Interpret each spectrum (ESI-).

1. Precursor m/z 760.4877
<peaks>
productMz=760.4885, intensity=51, id=C43H71NO8P- precursor
productMz=452.2760, intensity=23
productMz=434.2654, intensity=3
productMz=327.2308, intensity=10, id=C22H31O2-
productMz=325.2152, intensity=51, id=C22H29O2-
productMz=283.2403, intensity=4, id=C21H31-
productMz=281.2254, intensity=73, id=C21H29-
productMz=255.2310, intensity=100, id=C16H31O2-
productMz=253.2161, intensity=11, id=C16H29O2-
productMz=229.1936, intensity=2
productMz=227.1790, intensity=9, id=C17H23-
productMz=196.0363, intensity=7, id=C5H11NO5P-
productMz=189.1645, intensity=3
productMz=175.1470, intensity=4
productMz=140.0101, intensity=11, id=C2H7NO4P-
productMz=135.1161, intensity=3
productMz=133.1007, intensity=5, id=C10H13-
productMz=107.0848, intensity=2
productMz=78.9572, intensity=3
</peaks>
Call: The ion is C43H71NO8P-. Observed at 500 s. Energy setting: 25.

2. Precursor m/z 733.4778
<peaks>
productMz=733.4764, intensity=43, id=C42H70O8P- precursor
productMz=673.5227, intensity=27
productMz=673.4116, intensity=6
productMz=641.3398, intensity=6
productMz=517.1376, intensity=5
productMz=423.2466, intensity=23
productMz=327.2308, intensity=100, id=C22H31O2-
productMz=283.2382, intensity=36
productMz=255.2310, intensity=85, id=C16H31O2-
productMz=229.1938, intensity=7, id=C17H25-
productMz=228.9917, intensity=6
productMz=165.1269, intensity=19, id=C11H17O-
productMz=110.9837, intensity=7, id=CH4O4P-
productMz=78.9579, intensity=5, id=O3P-
</peaks>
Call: The ion is C42H70O8P-. Class: Glycerophospholipids. Observed at 500 s. Energy setting: 25.

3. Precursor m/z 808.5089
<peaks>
productMz=808.5123, intensity=22, id=C44H75NO10P- precursor
productMz=721.4774, intensity=89, id=C41H70O8P-
productMz=465.2369, intensity=3
productMz=455.2193, intensity=3
productMz=439.2278, intensity=3
productMz=437.2641, intensity=32, id=C21H42O7P-
productMz=437.2056, intensity=7, id=C23H34O6P-
productMz=435.2498, intensity=6, id=C28H35O4-
productMz=429.9781, intensity=2
productMz=419.2545, intensity=61, id=C21H40O6P-
productMz=417.2376, intensity=8, id=C21H38O6P-
productMz=409.2346, intensity=9, id=C26H33O4-
productMz=391.2236, intensity=24, id=C19H36O6P-
productMz=329.2472, intensity=8
productMz=303.2304, intensity=7, id=C20H31O2-
productMz=301.2144, intensity=24, id=C20H29O2-
productMz=283.2893, intensity=2
productMz=283.2623, intensity=100, id=C18H35O2-
productMz=283.2260, intensity=4, id=C17H31O3-
productMz=281.2466, intensity=15, id=C18H33O2-
productMz=257.2256, intensity=3
productMz=255.2311, intensity=38, id=C16H31O2-
productMz=211.9421, intensity=2
productMz=152.9939, intensity=68, id=C3H6O5P-
productMz=78.9573, intensity=26
</peaks>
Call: phosphatidylserine; PS 38:5; C44H76NO10P; [M-H]-. Observed at 507 s. Energy setting: 25.

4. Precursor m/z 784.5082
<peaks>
productMz=784.5106, intensity=25, id=C42H75NO10P- precursor
productMz=724.5200, intensity=23
productMz=697.4739, intensity=84
productMz=441.2368, intensity=19, id=C23H38O6P-
productMz=438.2993, intensity=7
productMz=429.2243, intensity=5, id=C25H33O6-
productMz=417.2403, intensity=8, id=C28H33O3-
productMz=409.2346, intensity=26, id=C26H33O4-
productMz=393.2354, intensity=7
productMz=391.2231, intensity=68, id=C19H36O6P-
productMz=337.9199, intensity=6
productMz=305.2461, intensity=45, id=C20H33O2-
productMz=303.2315, intensity=38, id=C20H31O2-
productMz=281.2468, intensity=11, id=C18H33O2-
productMz=259.2427, intensity=5
productMz=256.2339, intensity=10
productMz=255.2312, intensity=100, id=C16H31O2-
productMz=217.0266, intensity=5
productMz=152.9937, intensity=43, id=C3H6O5P-
productMz=78.9575, intensity=19, id=O3P-
</peaks>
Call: Head-group and chain ions give phosphatidylserine: PS 16:0_20:3, C42H76NO10P, [M-H]-. Observed at 510 s. Energy setting: 25.

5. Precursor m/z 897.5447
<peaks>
productMz=897.5449, intensity=100, id=C48H82O13P- precursor
productMz=827.7553, intensity=2
productMz=611.3148, intensity=3, id=C28H52O12P-
productMz=601.2785, intensity=4
productMz=593.3066, intensity=13, id=C28H50O11P-
productMz=431.2522, intensity=15, id=C22H40O6P-
productMz=303.2310, intensity=31, id=C20H31O2-
productMz=298.7458, intensity=2
productMz=297.0336, intensity=2
productMz=295.2624, intensity=33, id=C19H35O2-
productMz=259.2409, intensity=3, id=C19H31-
productMz=259.0199, intensity=2, id=C6H12O9P-
productMz=241.0098, intensity=27, id=C6H10O8P-
productMz=223.0234, intensity=1, id=C10H7O6-
productMz=222.9991, intensity=6, id=C6H8O7P-
productMz=152.9936, intensity=9
productMz=136.1405, intensity=2
productMz=78.9573, intensity=4
</peaks>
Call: Level 3: PI 19:1_20:4 | C48H83O13P | [M-H]-. Observed at 511 s. Energy setting: 25.

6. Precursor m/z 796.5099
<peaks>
productMz=796.5126, intensity=24, id=C43H75NO10P- precursor
productMz=771.6477, intensity=6
productMz=709.4784, intensity=76
productMz=465.4155, intensity=6
productMz=439.2229, intensity=10, id=C23H36O6P-
productMz=423.2485, intensity=35, id=C20H40O7P-
productMz=405.2379, intensity=82, id=C20H38O6P-
productMz=303.2305, intensity=37, id=C20H31O2-
productMz=289.0508, intensity=6
productMz=279.2301, intensity=5, id=C18H31O2-
productMz=269.2470, intensity=100, id=C17H33O2-
productMz=242.9694, intensity=5
productMz=172.9931, intensity=5
productMz=152.9940, intensity=52, id=C3H6O5P-
productMz=78.9574, intensity=19
</peaks>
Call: phosphatidylserine; PS 17:0_20:4; C43H76NO10P; [M-H]-. Chain lengths come from the fragments; sn-positions and double-bond positions are open. Observed at 514 s. Energy setting: 25.

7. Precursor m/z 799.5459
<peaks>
productMz=799.5477, intensity=49, id=C44H80O10P- precursor
productMz=769.9447, intensity=8
productMz=769.0223, intensity=6
productMz=596.8665, intensity=7
productMz=508.7984, intensity=6
productMz=455.7516, intensity=6
productMz=309.2772, intensity=27, id=C20H37O2-
productMz=307.2628, intensity=98, id=C20H35O2-
productMz=281.2466, intensity=100, id=C18H33O2-
productMz=279.2307, intensity=23, id=C18H31O2-
productMz=273.0538, intensity=6
productMz=144.9043, intensity=8
productMz=110.9435, intensity=6
productMz=83.8894, intensity=6
</peaks>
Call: Ion C44H80O10P-, likely [M-H]- of C44H81O10P; structure open. Observed at 518 s. Energy setting: 25.

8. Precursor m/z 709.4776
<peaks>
productMz=709.4784, intensity=14, id=C40H70O8P- precursor
productMz=423.2507, intensity=9
productMz=303.2305, intensity=100, id=C20H31O2-
productMz=259.2404, intensity=10, id=C19H31-
productMz=255.2308, intensity=42, id=C16H31O2-
productMz=253.1823, intensity=5
productMz=110.9459, intensity=5
</peaks>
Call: Ion C40H70O8P-, likely [M-H]- of C40H71O8P; structure open. Observed at 520 s. Energy setting: 25.
Structure candidates for C40H71O8P [M-H]-, most likely first: 16% CCCCCC=CCC=CCC=CCC=CCCCC(=O)OC(COC(=O)CCCCCCCCCCCCCCC)COP(=O)(O)OC (in silico); 11% CCC=CCC=CCC=CCCCCCCCC(=O)OC(COC(=O)CCCCCCCC=CCCCCCCCC)COP(=O)(O)OC; 4% CCCCCC=CCC=CCC=CCC=CCCCC(=O)OC(COC(=O)CCCCCCCCCCCCCCC)COP(=O)(O)CO; 4% CCCCC=CCCCCCCCC(=O)OCC(COP(=O)(O)OC)OC(=O)CCCCCCCCC=CCC=CCC=CCCCCC; 4% CCC=CCC=CCC=CCC=CCCCCCCC(=O)OC(COC(=O)CCCCCCCCCCCCCC)COP(=O)(O)OCC; 61% not listed

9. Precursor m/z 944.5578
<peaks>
productMz=816.5486, intensity=3
productMz=112.9838, intensity=100, id=C2H2NaO4-
</peaks>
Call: The ion is C50H84NNaO12P-. Another ion of the same compound would help confirm this. Observed at 526 s. Energy setting: 25.

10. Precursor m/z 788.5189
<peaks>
productMz=788.5189, intensity=16, id=C45H75NO8P- precursor
productMz=502.2910, intensity=7, id=C25H45NO7P-
productMz=307.2618, intensity=3
productMz=305.2463, intensity=44, id=C20H33O2-
productMz=303.2308, intensity=100, id=C20H31O2-
productMz=301.2149, intensity=5, id=C20H29O2-
productMz=259.2413, intensity=7, id=C19H31-
productMz=196.0359, intensity=3
productMz=140.0097, intensity=3
</peaks>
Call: PE 20:3_20:4, C45H76NO8P, [M-H]-; phosphatidylethanolamine by its class-specific fragments. Observed at 528 s. Energy setting: 25.

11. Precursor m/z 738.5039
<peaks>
productMz=738.5038, intensity=46, id=C41H73NO8P- precursor
productMz=688.5422, intensity=4
productMz=478.2897, intensity=4, id=C23H45NO7P-
productMz=476.2759, intensity=5, id=C23H43NO7P-
productMz=450.2622, intensity=3
productMz=305.2464, intensity=64, id=C20H33O2-
productMz=281.2465, intensity=63, id=C18H33O2-
productMz=279.2310, intensity=100, id=C18H31O2-
productMz=277.2153, intensity=97, id=C18H29O2-
productMz=253.2153, intensity=21, id=C16H29O2-
productMz=196.0358, intensity=5, id=C5H11NO5P-
productMz=140.0101, intensity=6, id=C2H7NO4P-
</peaks>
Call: phosphatidylethanolamine; PE 36:4; C41H74NO8P; [M-H]-. Observed at 528 s. Energy setting: 25.

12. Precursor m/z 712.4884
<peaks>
productMz=712.4882, intensity=27, id=C39H71NO8P- precursor
productMz=452.2747, intensity=6, id=C21H43NO7P-
productMz=279.2311, intensity=36, id=C18H31O2-
productMz=277.2154, intensity=100, id=C18H29O2-
productMz=255.2310, intensity=39, id=C16H31O2-
productMz=253.2156, intensity=13, id=C16H29O2-
productMz=251.1995, intensity=2
productMz=196.0360, intensity=2
productMz=140.0101, intensity=4
</peaks>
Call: Lipid: PE 34:3 (C39H72NO8P, [M-H]-). Observed at 528 s. Energy setting: 25.

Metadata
Mass spectrometer: Thermo Q Exactive Plus Orbitrap
Run type: pooled QC
Method: negative mode, reversed phase C18
Sample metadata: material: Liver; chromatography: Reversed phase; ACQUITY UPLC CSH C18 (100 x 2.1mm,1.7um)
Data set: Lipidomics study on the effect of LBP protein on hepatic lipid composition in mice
